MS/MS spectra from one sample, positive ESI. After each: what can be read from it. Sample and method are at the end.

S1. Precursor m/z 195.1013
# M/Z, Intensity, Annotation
93.0698, 8, C7H9+
107.0855, 8, C8H11+ loss of C3H4O3
109.0648, 9, C7H9O+ loss of C4H6O2
121.0651, 4, C8H9O+ loss of C3H6O2
121.1012, 3, 
125.0234, 5, C6H5O3+ loss of C5H10
131.0854, 4, C10H11+ loss of CH2O2 + H2O
133.0648, 5, C9H9O+ loss of C2H6O2
133.1009, 3, 
135.0804, 100, C9H11O+ loss of C2H4O2
135.1165, 14, 
138.0662, 3, 
139.0389, 4, 
149.0962, 15, C10H13O+ loss of CH2O2
149.1325, 3, 
177.0909, 12, C11H13O2+ loss of H2O
177.1268, 6, 
195.1017, 50, precursor
Annotation: The ion is C11H15O3+. RT 765 s.

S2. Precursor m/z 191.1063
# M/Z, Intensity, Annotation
91.0542, 2, C7H7+
105.0701, 2, C8H9+ loss of C4H6O2
107.0490, 3, C7H7O+ loss of C5H8O
107.0855, 2, C8H11+ loss of C4H4O2
117.0696, 3, C9H9+ loss of C3H6O2
119.0856, 2, C9H11+ loss of C3H4O2
121.1011, 2, C9H13+ loss of C3H2O2
131.0857, 4, C10H11+ loss of C2H4O2
135.0807, 7, C9H11O+ loss of C3H4O
145.1012, 15, C11H13+ loss of CH2O2
147.0802, 2, C10H11O+ loss of C2H4O
149.0960, 2, C10H13O+ loss of C2H2O
163.0756, 5, C10H11O2+ loss of C2H4
163.1117, 11, C11H15O+ loss of CO
173.0961, 10, C12H13O+ loss of H2O
173.1327, 3, 
176.0834, 2, C11H12O2+•
191.1066, 100, precursor
Annotation: The ion is C12H15O2+. RT 767 s.
Structure candidates, most likely first: 9% CCC=Cc1oc(O)c2c1CCC=C2 as [M+H]+ | 5% O=C1CC2CCC(=O)C2CC=CCCO1 as [M+H-H2O]+ | 4% O=C(O)CCCCCCC1=CC=CC1=O as [M+H-H2O]+ (in silico) | 82% other

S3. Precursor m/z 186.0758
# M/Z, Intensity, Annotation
84.0444, 14, C4H6NO+
85.0285, 27, C4H5O2+
96.0436, 6, C5H6NO+ loss of C3H6O3
98.0601, 10, C5H8NO+ loss of C3H4O3
109.0280, 5, C6H5O2+ loss of C2H7NO2
114.0550, 34, C5H8NO2+ loss of C3H4O2
124.0393, 5, C6H6NO2+ loss of C2H6O2
126.0547, 70, C6H8NO2+ loss of C2H4O2
126.0910, 5, 
138.0549, 100, C7H8NO2+ loss of CH4O2
140.0704, 5, C7H10NO2+ loss of CH2O2
144.0655, 52, C6H10NO3+ loss of C2H2O
156.8001, 5, 
163.8056, 5, 
168.0653, 31, C8H10NO3+ loss of H2O
186.0759, 66, precursor
Annotation: The ion is C8H12NO4+. Likely class: Organooxygen compounds. RT 768 s.

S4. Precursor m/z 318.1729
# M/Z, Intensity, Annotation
69.0700, 23, C5H9+
81.0699, 30, C6H9+
88.0393, 49, C3H6NO2+
95.0856, 44, C7H11+
122.0273, 16, C3H8NO2S+
127.0214, 15, C6H7OS+
130.0497, 21, C5H8NO3+
135.1168, 22, C10H15+
137.1324, 100, C10H17+
145.0319, 22, C6H9O2S+
148.0602, 19, C5H10NO4+
161.1325, 70, C12H17+
169.1047, 45, C10H17S+
179.1427, 53, C12H19O+
211.1149, 20, C12H19OS+
229.1259, 63, C12H21O2S+ loss of C3H7NO2
301.1462, 17, C15H25O4S+ loss of NH3
318.1711, 30, precursor
Annotation: C15H28NO4S+; most likely C15H27NO4S as [M+H]+. No structure assigned. Likely class: Carboxylic acids and derivatives. RT 768 s.
Structure candidates for C15H27NO4S [M+H]+, most likely first: 11% CCCCCC=CCCC(CC(=O)O)SCC(N)C(=O)O (in silico) | 89% other

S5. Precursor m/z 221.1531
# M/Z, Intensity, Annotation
93.0701, 9, C7H9+
95.0857, 9, C7H11+
105.0699, 10, C8H9+
107.0854, 9, C8H11+
119.0855, 19, C9H11+
133.1012, 17, C10H13+ loss of C4H8O2
137.0961, 8, C9H13O+ loss of C5H8O
147.1168, 11, C11H15+ loss of C3H6O2
159.1163, 10, C12H15+ loss of C2H6O2
161.0958, 9, C11H13O+ loss of C3H8O
161.1324, 62, C12H17+ loss of C2H4O2
165.0910, 8, C10H13O2+ loss of C4H8
175.1117, 10, C12H15O+ loss of C2H6O
175.1483, 30, C13H19+ loss of CH2O2
185.1326, 19, C14H17+ loss of 2 H2O
193.1582, 12, C13H21O+ loss of CO
203.1432, 34, C14H19O+ loss of H2O
221.1533, 100, precursor
Annotation: The ion is C14H21O2+. RT 770 s.
Structure candidates, most likely first: 6% 1-oxacyclopentadeca-7,10,13-trien-2-one, O=C1CCCCC=CCC=CCC=CCO1 as [M+H]+ | 6% 1a,1b-dihomo-jasmonic acid, CCC=CCC1C(=O)CCC1CCCC(=O)O as [M+H-H2O]+ | 3% C=C1CCC=C(C)CCC2CC(=O)OCC12 as [M+H]+ | 85% other

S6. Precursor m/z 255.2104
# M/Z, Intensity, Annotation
81.0699, 12, C6H9+
85.0284, 5, 
93.0698, 5, C7H9+
95.0855, 5, C7H11+
105.0699, 4, C8H9+
107.0857, 5, C8H11+
109.1012, 3, C8H13+
121.1012, 4, C9H13+
131.0854, 3, C10H11+
135.1169, 3, C10H15+
145.1012, 8, C11H13+
147.1167, 8, C11H15+
149.1325, 4, C11H17+
159.1165, 7, C12H15+ loss of C7H12
161.1326, 10, C12H17+ loss of C7H10
173.1323, 10, C13H17+ loss of C6H10
199.1483, 3, C15H19+ loss of C4H8
255.2106, 100, precursor
Annotation: The ion is C19H27+. Likely class: Steroids and steroid derivatives. RT 770 s.

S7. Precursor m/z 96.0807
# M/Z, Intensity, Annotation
55.0546, 100, C4H7+ loss of C2H3N
56.0532, 10, 
68.0497, 31, C4H6N+ loss of C2H4
68.0578, 15, 
72.0279, 12, 
75.9595, 11, 
80.0497, 10, C5H6N+ loss of CH4
90.8896, 11, 
96.0808, 51, precursor
Annotation: The ion is C6H10N+. RT 770 s.

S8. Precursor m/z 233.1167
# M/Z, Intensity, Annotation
131.0854, 5, C10H11+
145.1013, 6, C11H13+ loss of C3H4O3
147.0804, 4, C10H11O+ loss of C4H6O2
159.0805, 4, C11H11O+ loss of C3H6O2
169.0647, 7, C12H9O+ loss of C2H8O2
169.1013, 13, C13H13+ loss of CH2O2 + H2O
171.0806, 5, C12H11O+ loss of C2H6O2
173.0962, 6, C12H13O+ loss of C2H4O2
173.1331, 4, 
187.0755, 5, C12H11O2+ loss of C2H6O
187.1118, 10, C13H15O+ loss of CH2O2
187.1487, 5, 
189.1271, 7, C13H17O+ loss of CO2
197.0954, 12, C14H13O+ loss of 2 H2O
215.1066, 85, C14H15O2+ loss of H2O
215.1420, 5, 
215.1789, 4, 
233.1167, 100, precursor
Annotation: The ion is C14H17O3+. RT 771 s.

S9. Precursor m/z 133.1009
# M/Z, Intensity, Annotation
55.0546, 3, C4H7+ loss of C6H6
66.9147, 2, 
68.9910, 2, 
79.0542, 3, C6H7+ loss of C4H6
88.0215, 9, 
91.0541, 31, C7H7+ loss of C3H6
98.0067, 2, 
101.1264, 2, 
105.0696, 63, C8H9+ loss of C2H4
131.0855, 6, 
133.1012, 100, precursor
Annotation: The ion is C10H13+. RT 771 s.

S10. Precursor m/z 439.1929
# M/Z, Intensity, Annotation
66.8983, 2, 
126.9856, 2, 
149.0948, 2, 
178.8164, 2, 
199.0211, 14, C6H8NaO6+
205.1601, 3, 
213.0133, 2, 
217.0320, 35, C6H10NaO7+
223.1702, 2, 
245.1514, 30, C14H22NaO2+
263.1617, 100, C14H24NaO3+
362.2144, 2, 
412.4292, 3, 
439.1931, 10, precursor
Annotation: C20H32NaO9+; most likely C20H32O9 as [M+Na]+. No structure assigned. RT 771 s.

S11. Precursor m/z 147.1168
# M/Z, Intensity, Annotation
55.0545, 3, C4H7+ loss of C7H8
64.9274, 2, 
67.0544, 6, C5H7+ loss of C6H8
69.0699, 3, C5H9+ loss of C6H6
79.0542, 5, C6H7+ loss of C5H8
81.0698, 5, C6H9+ loss of C5H6
91.0542, 35, C7H7+ loss of C4H8
93.0698, 3, C7H9+ loss of C4H6
105.0699, 52, C8H9+ loss of C3H6
117.0699, 2, C9H9+ loss of C2H6
119.0855, 45, C9H11+ loss of C2H4
123.9643, 15, 
124.0149, 28, 
129.0690, 2, 
137.0963, 3, 
142.0256, 5, 
145.1008, 2, 
147.1168, 100, precursor
Annotation: The ion is C11H15+. Possibly formed in the source. RT 773 s.

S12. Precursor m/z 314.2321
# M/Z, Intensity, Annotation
60.0810, 10, C3H10N+
69.0700, 2, 
85.0284, 100, C4H5O2+
135.1166, 3, 
144.1018, 3, 
153.1273, 20, C10H17O+
171.1378, 14, C10H19O2+
255.1588, 55, C14H23O4+ loss of C3H9N
314.2321, 94, precursor
Annotation: The ion is C17H32NO4+. Likely class: Fatty Acyls. RT 774 s.

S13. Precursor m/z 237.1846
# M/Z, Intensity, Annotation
81.0699, 24, C6H9+
95.0855, 56, C7H11+
107.0854, 16, C8H11+
109.1011, 71, C8H13+
121.1011, 34, C9H13+
123.1163, 23, C9H15+
135.0806, 12, C9H11O+
135.1166, 11, C10H15+
137.1324, 15, C10H17+
177.1640, 18, C13H21+ loss of C2H4O2
181.0859, 14, 
181.1216, 9, C11H17O2+ loss of C4H8
191.1179, 12, 
191.1426, 13, C13H19O+ loss of C2H6O
195.1376, 10, C12H19O2+ loss of C3H6
219.1378, 10, 
219.1741, 16, C15H23O+ loss of H2O
237.1843, 100, precursor
Annotation: C15H25O2+; most likely C15H24O2 as [M+H]+. No structure assigned. RT 775 s.
Structure candidates for C15H24O2 [M+H]+, most likely first: 5% farnesoic acid, CC(C)=CCCC(C)=CCCC(C)=CC(=O)O | 5% Sanghuanglin, C=C1CCCC(C)(C)C1CCC(C)=CC(=O)O | 90% other

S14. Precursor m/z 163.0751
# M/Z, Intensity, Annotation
55.0181, 7, C3H3O+
67.0544, 5, C5H7+ loss of C5H4O2
79.0542, 15, C6H7+ loss of C4H4O2
83.0127, 7, C4H3O2+ loss of C6H8
91.0541, 4, C7H7+ loss of C3H4O2
93.0699, 6, C7H9+ loss of C3H2O2
107.0491, 13, C7H7O+ loss of C3H4O
107.0854, 9, C8H11+ loss of C2O2
109.0284, 3, C6H5O2+ loss of C4H6
115.0542, 3, C9H7+ loss of CH4O2
117.0697, 10, C9H9+ loss of CH2O2
121.0646, 3, C8H9O+ loss of C2H2O
121.1012, 4, 
134.0360, 5, C8H6O2+•
135.0804, 11, C9H11O+ loss of CO
139.9821, 4, 
145.0650, 2, C10H9O+ loss of H2O
163.0752, 100, precursor
Annotation: The ion is C10H11O2+. RT 776 s.

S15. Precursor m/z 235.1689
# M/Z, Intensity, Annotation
95.0854, 8, C7H11+
107.0854, 7, C8H11+
119.0854, 7, C9H11+
121.1011, 8, C9H13+
133.1014, 14, C10H13+
135.1166, 12, C10H15+
147.1167, 9, C11H15+ loss of C4H8O2
149.1324, 10, C11H17+ loss of C4H6O2
163.1117, 13, C11H15O+ loss of C4H8O
173.1329, 10, C13H17+ loss of C2H6O2
175.1119, 17, C12H15O+ loss of C3H8O
175.1477, 16, C13H19+ loss of C2H4O2
179.1063, 6, C11H15O2+ loss of C4H8
189.1635, 23, C14H21+ loss of CH2O2
199.1481, 7, C15H19+ loss of 2 H2O
207.1376, 8, C13H19O2+ loss of C2H4
217.1585, 51, C15H21O+ loss of H2O
235.1688, 100, precursor
Annotation: The ion is C15H23O2+. RT 778 s.

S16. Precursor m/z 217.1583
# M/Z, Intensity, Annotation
105.0700, 2, 
109.1012, 2, 
133.0645, 2, 
133.1011, 7, C10H13+ loss of C5H8O
135.0807, 1, 
147.0800, 2, 
147.1164, 2, 
157.1006, 1, 
159.1171, 2, 
161.0960, 5, C11H13O+ loss of C4H8
162.1040, 3, 
171.1177, 3, 
173.1323, 13, C13H17+ loss of C2H4O
175.1116, 67, C12H15O+ loss of C3H6
189.1264, 8, C13H17O+ loss of C2H4
189.1635, 2, 
199.1487, 2, 
217.1586, 100, precursor
Annotation: The ion is C15H21O+. RT 778 s.

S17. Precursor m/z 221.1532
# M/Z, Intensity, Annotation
81.0698, 12, C6H9+
93.0697, 13, C7H9+
95.0855, 15, C7H11+
105.0699, 18, C8H9+
107.0856, 8, C8H11+
109.1011, 9, C8H13+
119.0855, 21, C9H11+
121.1012, 11, C9H13+
133.1011, 13, C10H13+ loss of C4H8O2
147.1169, 10, C11H15+ loss of C3H6O2
161.0962, 11, C11H13O+ loss of C3H8O
161.1323, 64, C12H17+ loss of C2H4O2
175.1114, 11, C12H15O+ loss of C2H6O
175.1482, 21, C13H19+ loss of CH2O2
185.1324, 19, C14H17+ loss of 2 H2O
193.1586, 17, C13H21O+ loss of CO
203.1436, 36, C14H19O+ loss of H2O
221.1534, 100, precursor
Annotation: The ion is C14H21O2+. RT 778 s.

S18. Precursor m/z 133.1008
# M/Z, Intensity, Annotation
55.0545, 4, C4H7+ loss of C6H6
67.0542, 2, 
77.0415, 2, 
79.0542, 2, 
88.0215, 3, 
91.0542, 33, C7H7+ loss of C3H6
92.0816, 3, 
105.0696, 49, C8H9+ loss of C2H4
106.0724, 2, 
115.0544, 3, 
131.0854, 4, 
133.1011, 100, precursor
Annotation: The ion is C10H13+. RT 779 s.

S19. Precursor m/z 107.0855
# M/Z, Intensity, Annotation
53.0389, 3, C4H5+ loss of C4H6
65.0389, 7, C5H5+ loss of C3H6
70.0578, 3, 
79.0542, 36, C6H7+ loss of C2H4
91.0542, 79, C7H7+ loss of CH4
95.0490, 12, 
105.0447, 3, 
105.0699, 32, 
107.0855, 100, precursor
Annotation: The ion is C8H11+. RT 780 s.

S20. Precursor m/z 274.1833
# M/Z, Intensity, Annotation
61.0108, 9, C2H5S+
69.0700, 22, C5H9+
81.0698, 23, C6H9+
95.0854, 32, C7H11+
119.0855, 13, C9H11+
121.1009, 9, C9H13+
127.0210, 12, C6H7OS+
133.1014, 11, C10H13+
135.1167, 15, C10H15+
137.1326, 50, C10H17+
145.0319, 27, C6H9O2S+
161.1324, 43, C12H17+
169.1046, 47, C10H17S+
179.1433, 24, C12H19O+ loss of C2H9NOS
211.1150, 36, C12H19OS+ loss of C2H9NO
229.1255, 67, C12H21O2S+ loss of C2H7N
256.2138, 17, 
257.1567, 100, C14H25O2S+ loss of NH3
Annotation: The ion is C14H28NO2S+. RT 780 s.

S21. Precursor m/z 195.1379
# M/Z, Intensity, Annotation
67.0543, 40, C5H7+
79.0543, 12, C6H7+
81.0699, 60, C6H9+
93.0699, 41, C7H9+
95.0856, 35, C7H11+
97.0650, 11, C6H9O+ loss of C6H10O
107.0856, 14, C8H11+ loss of C4H8O2
111.0804, 10, C7H11O+ loss of C5H8O
121.1012, 9, C9H13+ loss of C3H6O2
133.1011, 23, C10H13+ loss of C2H6O2
135.0804, 9, C9H11O+ loss of C3H8O
135.1169, 66, C10H15+ loss of C2H4O2
138.0661, 16, 
149.1327, 50, C11H17+ loss of CH2O2
151.1115, 8, C10H15O+ loss of C2H4O
159.1167, 37, C12H15+ loss of 2 H2O
177.1275, 52, C12H17O+ loss of H2O
195.1378, 100, precursor
Annotation: The ion is C12H19O2+. RT 780 s.

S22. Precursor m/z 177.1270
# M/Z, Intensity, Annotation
67.0544, 8, C5H7+
79.0541, 6, C6H7+ loss of C6H10O
81.0697, 9, C6H9+ loss of C6H8O
91.0542, 6, C7H7+ loss of C5H10O
93.0698, 19, C7H9+ loss of C5H8O
95.0856, 10, C7H11+ loss of C5H6O
107.0854, 11, C8H11+ loss of C4H6O
117.0697, 11, C9H9+ loss of C3H8O
121.0645, 6, C8H9O+ loss of C4H8
121.1012, 21, C9H13+ loss of C3H4O
131.0855, 18, C10H11+ loss of C2H6O
133.1011, 20, C10H13+ loss of C2H4O
135.0807, 6, C9H11O+ loss of C3H6
135.1168, 15, C10H15+ loss of C2H2O
149.0962, 11, C10H13O+ loss of C2H4
149.1325, 12, C11H17+ loss of CO
159.1169, 46, C12H15+ loss of H2O
177.1273, 100, precursor
Annotation: The ion is C12H17O+. Possibly formed in the source. RT 781 s.

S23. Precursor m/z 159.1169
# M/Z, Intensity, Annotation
55.0545, 4, C4H7+
91.0542, 7, C7H7+ loss of C5H8
105.0699, 3, C8H9+ loss of C4H6
115.0542, 2, 
117.0698, 78, C9H9+ loss of C3H6
117.9595, 7, 
131.0855, 14, C10H11+ loss of C2H4
131.1179, 9, 
135.9703, 3, 
144.0936, 2, 
159.1167, 100, precursor
Annotation: The ion is C12H15+. Possibly formed in the source. RT 781 s.

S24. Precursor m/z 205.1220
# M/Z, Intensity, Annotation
55.0546, 2, 
91.0541, 2, 
105.0698, 3, 
107.0491, 13, C7H7O+ loss of C6H10O
117.0698, 9, C9H9+ loss of C4H8O2
119.0855, 4, C9H11+ loss of C4H6O2
131.0853, 3, 
145.1017, 2, 
149.0233, 4, 
159.1168, 63, C12H15+ loss of CH2O2
163.0753, 100, C10H11O2+ loss of C3H6
177.0910, 9, C11H13O2+ loss of C2H4
205.1222, 32, precursor
Annotation: The ion is C13H17O2+. Likely class: Phenylpropanoic acids. RT 782 s.

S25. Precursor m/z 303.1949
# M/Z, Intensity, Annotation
81.0698, 12, C6H9+
85.0287, 7, C4H5O2+
107.0855, 13, C8H11+
109.1012, 23, C8H13+
117.8398, 6, 
123.1169, 8, C9H15+
149.0961, 9, C10H13O+
151.1116, 15, C10H15O+
165.0911, 100, C10H13O2+
177.0910, 22, C11H13O2+
177.8567, 7, 
189.0909, 8, C12H13O2+
189.1256, 8, 
203.1067, 9, C13H15O2+
205.1232, 14, C13H17O2+ loss of C6H10O
257.1886, 11, 
285.1857, 22, C19H25O2+ loss of H2O
303.1948, 61, precursor
Annotation: The ion is C19H27O3+. RT 783 s.

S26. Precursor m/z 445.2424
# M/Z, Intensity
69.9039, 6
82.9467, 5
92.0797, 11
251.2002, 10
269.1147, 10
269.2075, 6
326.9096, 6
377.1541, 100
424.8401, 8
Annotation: Unknown. RT 784 s.

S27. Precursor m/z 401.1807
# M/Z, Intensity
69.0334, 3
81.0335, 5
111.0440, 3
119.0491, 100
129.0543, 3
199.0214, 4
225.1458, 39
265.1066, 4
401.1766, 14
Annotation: No confident match or formula. RT 784 s.

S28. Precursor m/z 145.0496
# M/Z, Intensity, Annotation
53.0388, 4, 
55.0182, 4, 
57.0338, 5, C3H5O+ loss of C3H4O3
62.9293, 10, 
71.0492, 24, C4H7O+ loss of C2H2O3
81.0336, 8, C5H5O+ loss of CH2O2 + H2O
85.0285, 6, C4H5O2+ loss of C2H4O2
99.0441, 100, C5H7O2+ loss of CH2O2
101.0231, 3, 
103.9554, 4, 
105.0699, 4, 
117.0697, 15, 
121.9661, 72, 
122.0192, 23, 
127.0390, 25, C6H7O3+ loss of H2O
130.0778, 6, 
143.0855, 3, 
145.0496, 20, precursor
Annotation: The ion is C6H9O4+. RT 785 s.

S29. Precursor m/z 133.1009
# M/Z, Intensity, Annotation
55.0546, 5, C4H7+ loss of C6H6
67.0544, 4, 
79.0542, 4, C6H7+ loss of C4H6
88.0218, 5, 
91.0542, 100, C7H7+ loss of C3H6
92.0782, 4, 
98.0070, 3, 
105.0696, 65, C8H9+ loss of C2H4
109.1388, 2, 
119.9682, 2, 
123.0165, 2, 
131.0855, 3, 
133.1012, 95, precursor
Annotation: The ion is C10H13+. RT 786 s.

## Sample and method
Species: Homo sapiens
Preparation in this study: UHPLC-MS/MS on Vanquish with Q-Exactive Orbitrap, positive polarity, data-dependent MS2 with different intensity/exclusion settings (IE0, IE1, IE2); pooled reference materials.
Treatment: nonsmokers
Material: urine
Method: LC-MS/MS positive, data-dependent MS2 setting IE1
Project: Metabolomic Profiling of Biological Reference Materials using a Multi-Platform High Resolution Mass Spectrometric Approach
Keywords: Metabolomics, Biofluid
